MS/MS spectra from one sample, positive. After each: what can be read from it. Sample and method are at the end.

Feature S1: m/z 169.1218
81.0698	28	C6H9+ (loss of C4H8O2)
93.0698	35	C7H9+ (loss of C3H8O2)
109.0647	36	C7H9O+ (loss of C3H8O)
109.1011	73	C8H13+ (loss of C2H4O2)
111.0803	100	C7H11O+ (loss of C3H6O)
123.0801	25	C8H11O+ (loss of C2H6O)
123.1166	52	C9H15+ (loss of CH2O2)
127.1116	91	C8H15O+ (loss of C2H2O)
133.1010	21	C10H13+ (loss of 2 H2O)
136.9893	28
151.0751	22
151.1114	44	C10H15O+ (loss of H2O)
155.0702	25
169.1220	87	C10H17O2+ precursor
The ion is C10H17O2+. Estimated probability 1.00. RT = 891 s

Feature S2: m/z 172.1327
56.0496	12	C3H6N+ (loss of C6H12O2)
68.0494	14	C4H6N+ (loss of C5H12O2)
69.0698	6	C5H9+ (loss of C4H9NO2)
72.0443	7	C3H6NO+ (loss of C6H12O)
89.0709	13
90.0741	7
109.1011	19	C8H13+ (loss of CH5NO2)
119.0855	5	C9H11+ (loss of 2 H2O + NH3)
124.0757	7	C7H10NO+ (loss of C2H8O)
137.0955	9	C9H13O+ (loss of H2O + NH3)
154.0939	5
154.1223	100	C9H16NO+ (loss of H2O)
158.0168	10
172.1327	59	C9H18NO2+ precursor
Ion C9H18NO2+, likely [M+H]+ of C9H17NO2; structure open. Estimated probability 0.72. RT = 896 s

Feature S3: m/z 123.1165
56.0495	8
57.0529	20
57.0700	6	C4H9+ (loss of C5H6)
58.0369	8
67.0542	26	C5H7+ (loss of C4H8)
79.0540	9	C6H7+ (loss of C3H8)
81.0698	100	C6H9+ (loss of C3H6)
95.0490	10
95.0854	33	C7H11+ (loss of C2H4)
105.0738	65
106.9434	8
108.9590	5
123.1166	82	C9H15+ precursor
The ion is C9H15+. Estimated probability 0.99. RT = 913 s

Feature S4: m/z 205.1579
71.0603	3
121.1011	2	C9H13+ (loss of C5H8O)
135.0803	2	C9H11O+ (loss of C5H10)
135.1166	2	C10H15+ (loss of C4H6O)
145.1009	6	C11H13+ (loss of C3H8O)
147.1165	3	C11H15+ (loss of C3H6O)
159.0801	2
159.1166	6	C12H15+ (loss of C2H6O)
163.0749	2
163.1113	4	C11H15O+ (loss of C3H6)
177.1270	3	C12H17O+ (loss of C2H4)
187.0749	2
187.1113	4
205.1583	100	C14H21O+ precursor
The ion is C14H21O+. Estimated probability 1.00. RT = 912 s

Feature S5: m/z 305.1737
187.1113	15	C13H15O+ (loss of C5H10O3)
201.1271	34	C14H17O+ (loss of C4H8O3)
205.1218	22	C13H17O2+ (loss of C5H8O2)
219.1373	18	C14H19O2+ (loss of C4H6O2)
227.1427	17	C16H19O+ (loss of C2H6O3)
229.1216	33	C15H17O2+ (loss of C3H8O2)
245.1530	33	C16H21O2+ (loss of C2H4O2)
247.1322	35	C15H19O3+ (loss of C3H6O)
259.1323	25	C16H19O3+ (loss of C2H6O)
259.1682	26	C17H23O2+ (loss of CH2O2)
269.1531	19	C18H21O2+ (loss of 2 H2O)
287.1255	25
287.1631	51	C18H23O3+ (loss of H2O)
305.1731	100	C18H25O4+ precursor
The ion is C18H25O4+. Estimated probability 0.99. RT = 894 s

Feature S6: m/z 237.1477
113.0596	15	C6H9O2+ (loss of C8H12O)
121.1010	18	C9H13+ (loss of C5H8O3)
149.0958	18	C10H13O+ (loss of C4H8O2)
159.1165	17	C12H15+ (loss of C2H6O3)
163.1115	32	C11H15O+ (loss of C3H6O2)
173.1323	19	C13H17+ (loss of CH2O2 + H2O)
177.0908	26	C11H13O2+ (loss of C3H8O)
177.1272	44	C12H17O+ (loss of C2H4O2)
191.1064	39	C12H15O2+ (loss of C2H6O)
191.1427	36	C13H19O+ (loss of CH2O2)
201.1272	15	C14H17O+ (loss of 2 H2O)
219.1011	32
219.1376	60	C14H19O2+ (loss of H2O)
237.1480	100	C14H21O3+ precursor
Ion C14H21O3+, likely [M+H]+ of C14H20O3; structure open. Estimated probability 0.80. RT = 884 s.
Chance of each structure for C14H20O3 [M+H]+: CC(=O)C=C(C)C12OOC(C=C1C)CC2(C)C: 0.17; foedanolide, CCCCC1C(=O)C(C)=C(C)C12CCC(=O)O2: 0.04; other: 0.79

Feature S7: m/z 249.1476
133.1010	10	C10H13+ (loss of C5H8O3)
147.0803	10	C10H11O+ (loss of C5H10O2)
161.0958	76	C11H13O+ (loss of C4H8O2)
175.1113	16	C12H15O+ (loss of C3H6O2)
185.1322	12	C14H17+ (loss of CH2O2 + H2O)
189.0907	10	C12H13O2+ (loss of C3H8O)
189.1271	22	C13H17O+ (loss of C2H4O2)
191.1063	9	C12H15O2+ (loss of C3H6O)
203.1064	22	C13H15O2+ (loss of C2H6O)
203.1428	22	C14H19O+ (loss of CH2O2)
231.1010	17
231.1374	31	C15H19O2+ (loss of H2O)
231.1739	32
249.1477	100	C15H21O3+ precursor
Ion C15H21O3+, likely [M+H]+ of C15H20O3; structure open. Class: Prenol lipids. Estimated probability 0.94. RT = 888 s

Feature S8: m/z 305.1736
177.1272	20	C12H17O+ (loss of C6H8O3)
181.0856	21	C10H13O3+ (loss of C8H12O)
203.0333	28
205.1219	17	C13H17O2+ (loss of C5H8O2)
227.1423	17	C16H19O+ (loss of C2H6O3)
241.1577	12	C17H21O+ (loss of CH2O2 + H2O)
245.1529	29	C16H21O2+ (loss of C2H4O2)
247.1324	17	C15H19O3+ (loss of C3H6O)
259.1323	18	C16H19O3+ (loss of C2H6O)
259.1686	24	C17H23O2+ (loss of CH2O2)
269.1529	18	C18H21O2+ (loss of 2 H2O)
287.1267	16
287.1633	41	C18H23O3+ (loss of H2O)
305.1728	100	C18H25O4+ precursor
The ion is C18H25O4+. Estimated probability 1.00. RT = 916 s

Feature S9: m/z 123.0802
56.0496	8
57.0336	4	C3H5O+ (loss of C5H6)
57.0529	19
57.0700	6	C4H9+ (loss of C4H2O)
58.0369	5
67.0542	23	C5H7+ (loss of C3H4O)
79.0541	7	C6H7+ (loss of C2H4O)
81.0698	88	C6H9+ (loss of C2H2O)
93.0697	6	C7H9+ (loss of CH2O)
95.0490	7	C6H7O+ (loss of C2H4)
95.0853	37	C7H11+ (loss of CO)
105.0738	63
106.9434	8
123.0802	100	C8H11O+ precursor
Ion C8H11O+, likely [M+H]+ of C8H10O; structure open. Class: Phenols. Estimated probability 0.94. RT = 910 s.
Chance of each structure for C8H10O [M+H]+: 3,4-Xylenol, Cc1ccc(O)cc1C: 0.06; 2-Methylbenzyl alcohol, Cc1ccccc1CO: 0.04; 2,4-dimethylphenol, Cc1ccc(O)c(C)c1: 0.04; 4-Ethylphenol, CCc1ccc(O)cc1: 0.04; 2,6-Xylenol, Cc1cccc(C)c1O: 0.04; other: 0.78

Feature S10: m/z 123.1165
56.0496	6
57.0529	22
57.0700	7	C4H9+ (loss of C5H6)
58.0369	5
67.0542	23	C5H7+ (loss of C4H8)
79.0541	10	C6H7+ (loss of C3H8)
81.0698	100	C6H9+ (loss of C3H6)
93.0698	6	C7H9+ (loss of C2H6)
95.0492	7
95.0854	38	C7H11+ (loss of C2H4)
105.0738	68
106.9434	9
108.9591	5
123.1166	85	C9H15+ precursor
The ion is C9H15+. Estimated probability 0.99. RT = 881 s

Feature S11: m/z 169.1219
81.0698	22	C6H9+ (loss of C4H8O2)
95.0854	15	C7H11+ (loss of C3H6O2)
104.9632	18
107.0853	15	C8H11+ (loss of C2H6O2)
109.0648	32	C7H9O+ (loss of C3H8O)
109.1011	100	C8H13+ (loss of C2H4O2)
111.0803	64	C7H11O+ (loss of C3H6O)
122.9738	16
123.0804	26	C8H11O+ (loss of C2H6O)
123.1166	61	C9H15+ (loss of CH2O2)
127.1115	69	C8H15O+ (loss of C2H2O)
136.9894	24
151.1118	25	C10H15O+ (loss of H2O)
169.1220	81	C10H17O2+ precursor
Ion C10H17O2+, likely [M+H]+ of C10H16O2; structure open. Estimated probability 0.92. RT = 913 s.
Chance of each structure for C10H16O2 [M+H]+: Jasmine lactone, CCC=CCC1CCCC(=O)O1: 0.04; 4,5-dimethyloct-4-ene-2,7-dione, CC(=O)CC(C)=C(C)CC(C)=O: 0.04; dec-7-ene-2,4-dione, CCC=CCCC(=O)CC(C)=O: 0.03; other: 0.89

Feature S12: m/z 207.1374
99.0439	12	C5H7O2+ (loss of C8H12)
119.0855	17	C9H11+ (loss of C4H8O2)
123.0802	13	C8H11O+ (loss of C5H8O)
133.1008	12	C10H13+ (loss of C3H6O2)
137.0958	14	C9H13O+ (loss of C4H6O)
147.0803	13	C10H11O+ (loss of C3H8O)
147.1166	55	C11H15+ (loss of C2H4O2)
149.0959	21	C10H13O+ (loss of C3H6O)
161.0959	26	C11H13O+ (loss of C2H6O)
161.1323	24	C12H17+ (loss of CH2O2)
165.1272	13	C11H17O+ (loss of C2H2O)
189.0910	18
189.1271	33	C13H17O+ (loss of H2O)
207.1376	100	C13H19O2+ precursor
The ion is C13H19O2+. Estimated probability 1.00. RT = 879 s

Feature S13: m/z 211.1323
71.0491	10	C4H7O+ (loss of C8H12O2)
95.0854	11	C7H11+ (loss of C5H8O3)
107.0854	12	C8H11+ (loss of C4H8O3)
109.0647	8	C7H9O+ (loss of C5H10O2)
133.1011	10	C10H13+ (loss of C2H6O3)
147.1167	9	C11H15+ (loss of CH2O2 + H2O)
151.1115	100	C10H15O+ (loss of C2H4O2)
165.1272	26	C11H17O+ (loss of CH2O2)
175.1113	8	C12H15O+ (loss of 2 H2O)
179.0269	14
183.1377	32	C11H19O2+ (loss of CO)
193.1220	25	C12H17O2+ (loss of H2O)
197.1169	9	C11H17O3+ (loss of CH2)
211.1326	52	C12H19O3+ precursor
Ion C12H19O3+, likely [M+H]+ of C12H18O3; structure open. Estimated probability 0.87. RT = 898 s.
Chance of each structure for C12H18O3 [M+H]+: Jasmonic acid, CCC=CCC1C(=O)CCC1CC(=O)O: 0.21; CCCc1oc(CCC(=O)O)c(C)c1C (in silico): 0.09; other: 0.70

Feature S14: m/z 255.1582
149.0958	14	C10H13O+ (loss of C4H10O3)
153.0906	12	C9H13O2+ (loss of C5H10O2)
173.1323	20	C13H17+ (loss of CH6O4)
177.1273	22	C12H17O+ (loss of C2H6O3)
191.1426	52	C13H19O+ (loss of CH2O2 + H2O)
195.1377	12	C12H19O2+ (loss of C2H4O2)
199.1115	12
209.1172	16	C12H17O3+ (loss of C2H6O)
209.1317	17
219.1375	67	C14H19O2+ (loss of 2 H2O)
227.1424	15
237.1268	14
237.1480	100	C14H21O3+ (loss of H2O)
255.1569	14	C14H23O4+ precursor
The ion is C14H23O4+. Estimated probability 0.92. RT = 906 s

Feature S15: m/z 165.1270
93.0698	26	C7H9+ (loss of C4H8O)
95.0855	12	C7H11+ (loss of C4H6O)
104.9632	36
107.0854	14	C8H11+ (loss of C3H6O)
119.0187	19
119.0854	22	C9H11+ (loss of C2H6O)
121.0646	49	C8H9O+ (loss of C3H8)
122.9737	28
123.0801	16	C8H11O+ (loss of C3H6)
137.0959	18	C9H13O+ (loss of C2H4)
147.0802	24
147.1167	13	C11H15+ (loss of H2O)
150.9685	20
165.1271	100	C11H17O+ precursor
The ion is C11H17O+. Estimated probability 0.99. RT = 896 s

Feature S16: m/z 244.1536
89.0596	60	C4H9O2+ (loss of C8H13NO2)
93.0698	9	C7H9+ (loss of C5H13NO4)
121.0646	100	C8H9O+ (loss of C4H13NO3)
133.0856	13	C6H13O3+ (loss of C6H9NO)
155.0166	7
165.0909	68	C10H13O2+ (loss of C2H9NO2)
181.1216	10	C11H17O2+ (loss of CH5NO2)
198.1355	9
208.1701	6
209.1158	10
212.0581	22
226.0849	8
227.1273	22	C12H19O4+ (loss of NH3)
244.1534	13	C12H22NO4+ precursor
The ion is C12H22NO4+. Class: Phenol ethers. Estimated probability 0.99. RT = 879 s

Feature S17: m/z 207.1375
105.0697	8	C8H9+ (loss of C5H10O2)
119.0854	14	C9H11+ (loss of C4H8O2)
121.1009	8	C9H13+ (loss of C4H6O2)
133.1009	8	C10H13+ (loss of C3H6O2)
147.0802	8	C10H11O+ (loss of C3H8O)
147.1165	29	C11H15+ (loss of C2H4O2)
149.0959	22	C10H13O+ (loss of C3H6O)
151.0751	8	C9H11O2+ (loss of C4H8)
161.0958	13	C11H13O+ (loss of C2H6O)
161.1322	20	C12H17+ (loss of CH2O2)
165.1271	11	C11H17O+ (loss of C2H2O)
189.0906	12
189.1271	34	C13H17O+ (loss of H2O)
207.1375	100	C13H19O2+ precursor
The ion is C13H19O2+. Estimated probability 1.00. RT = 912 s

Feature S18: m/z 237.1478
107.0854	5	C8H11+ (loss of C6H10O3)
135.1166	7	C10H15+ (loss of C4H6O3)
149.0959	8	C10H13O+ (loss of C4H8O2)
149.1323	6	C11H17+ (loss of C3H4O3)
159.1164	10	C12H15+ (loss of C2H6O3)
163.1115	6	C11H15O+ (loss of C3H6O2)
173.1323	16	C13H17+ (loss of CH2O2 + H2O)
177.0908	7	C11H13O2+ (loss of C3H8O)
177.1271	53	C12H17O+ (loss of C2H4O2)
191.1064	10
191.1427	22	C13H19O+ (loss of CH2O2)
219.1010	10
219.1375	36	C14H19O2+ (loss of H2O)
237.1479	100	C14H21O3+ precursor
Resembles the [M+H]+ spectrum of Terrecyclic Acid (C=C1C(=O)CC2C3CCC(C(=O)O)C12CC3(C)C, m/z 249.1485); the precursor differs by -C. Formula C14H20O3, [M+H]+. The link is tentative. RT = 910 s

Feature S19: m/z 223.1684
107.0854	12	C8H11+ (loss of C6H12O2)
121.1010	12	C9H13+ (loss of C5H10O2)
125.0595	10	C7H9O2+ (loss of C7H14)
135.1166	11	C10H15+ (loss of C4H8O2)
145.1010	9	C11H13+ (loss of C3H10O2)
159.1167	13	C12H15+ (loss of C2H8O2)
163.1114	47	C11H15O+ (loss of C3H8O)
163.1476	10	C12H19+ (loss of C2H4O2)
167.0701	19
177.1271	23	C12H17O+ (loss of C2H6O)
181.1223	11	C11H17O2+ (loss of C3H6)
205.1221	28
205.1583	100	C14H21O+ (loss of H2O)
223.1682	16	C14H23O2+ precursor
Ion C14H23O2+, likely [M+H]+ of C14H22O2; structure open. Estimated probability 0.82. RT = 912 s

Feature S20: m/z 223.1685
121.1010	31	C9H13+ (loss of C5H10O2)
147.1166	78	C11H15+ (loss of C3H8O2)
149.0959	41	C10H13O+ (loss of C4H10O)
161.1322	39	C12H17+ (loss of C2H6O2)
163.1115	76	C11H15O+ (loss of C3H8O)
163.1479	100	C12H19+ (loss of C2H4O2)
177.0908	55
177.1273	42	C12H17O+ (loss of C2H6O)
181.1219	35	C11H17O2+ (loss of C3H6)
187.1479	36	C14H19+ (loss of 2 H2O)
195.1013	66
205.1221	53
205.1584	52	C14H21O+ (loss of H2O)
223.1684	39	C14H23O2+ precursor
The ion is C14H23O2+. Estimated probability 1.00. RT = 881 s

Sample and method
Instrument: Q Exactive HF
Preparation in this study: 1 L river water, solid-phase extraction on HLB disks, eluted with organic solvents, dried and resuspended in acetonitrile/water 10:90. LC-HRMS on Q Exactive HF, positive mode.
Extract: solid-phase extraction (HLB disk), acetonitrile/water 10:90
Method: LC-HRMS Q Exactive HF, positive mode
Material: river surface water
Setting: river, Luxembourg monitoring
Data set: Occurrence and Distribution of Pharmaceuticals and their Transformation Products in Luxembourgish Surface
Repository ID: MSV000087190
